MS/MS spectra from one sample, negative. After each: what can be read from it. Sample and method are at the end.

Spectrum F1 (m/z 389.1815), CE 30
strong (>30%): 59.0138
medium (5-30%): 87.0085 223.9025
Ion formula C18H29O9-; adduct and structure open. Confidence 0.91. RT 2.2 min.
Peaks:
- 59.0138: C2H3O2-
- 87.0085: C3H3O3-

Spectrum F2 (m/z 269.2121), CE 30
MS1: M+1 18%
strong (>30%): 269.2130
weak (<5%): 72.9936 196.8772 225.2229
Ion formula C16H29O3-; adduct and structure open. Confidence 0.92. RT 2.2 min.
Possible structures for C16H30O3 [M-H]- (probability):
- 3-oxopalmitic acid, CCCCCCCCCCCCCC(=O)CC(=O)O (7%)
- 4-keto palmitic acid, CCCCCCCCCCCCC(=O)CCC(=O)O (4%)
- not listed (89%)
Peaks:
- 72.9936: C2HO3-
- 225.2229: C15H29O- (CO2 lost)
- 269.2130: C16H29O3- (precursor)

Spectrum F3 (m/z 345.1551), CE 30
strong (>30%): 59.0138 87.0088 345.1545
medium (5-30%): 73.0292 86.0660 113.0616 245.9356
Ion formula C16H25O8-; adduct and structure open. Confidence 0.97. RT 2.2 min.
Peaks:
- 59.0138: C2H3O2-
- 73.0292: C3H5O2-
- 87.0088: C3H3O3-
- 113.0616: C6H9O2-
- 345.1545: C16H25O8- (precursor)

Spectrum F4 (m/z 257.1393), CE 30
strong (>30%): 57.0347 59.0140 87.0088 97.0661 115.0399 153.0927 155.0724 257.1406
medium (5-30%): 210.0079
Ion formula C13H21O5-; adduct and structure open. Confidence 0.95. RT 2.2 min.
Peaks:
- 57.0347: C3H5O-
- 59.0140: C2H3O2-
- 87.0088: C3H3O3-
- 97.0661: C6H9O-
- 115.0399: C5H7O3-
- 153.0927: C9H13O2-
- 257.1406: C13H21O5- (precursor)

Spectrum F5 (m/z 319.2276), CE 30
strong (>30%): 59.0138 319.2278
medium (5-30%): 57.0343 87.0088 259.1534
Ion formula C20H31O3-; adduct and structure open. Confidence 0.98. RT 2.2 min.
Peaks:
- 57.0343: C3H5O-
- 59.0138: C2H3O2-
- 87.0088: C3H3O3-
- 319.2278: C20H31O3- (precursor)

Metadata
Sample origin: Caenorhabditis elegans
Instrument: Thermo Orbitrap ID-X Tribrid
Material: whole worms (day 1 adults)
Time: day 1 adult
Medium: NGM plates with OP50, 51 mM NaCl
Genotype: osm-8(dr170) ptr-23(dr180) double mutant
Method: negative mode lipidomics, C18
This injection: sample source: C.Elegans tissue
Project: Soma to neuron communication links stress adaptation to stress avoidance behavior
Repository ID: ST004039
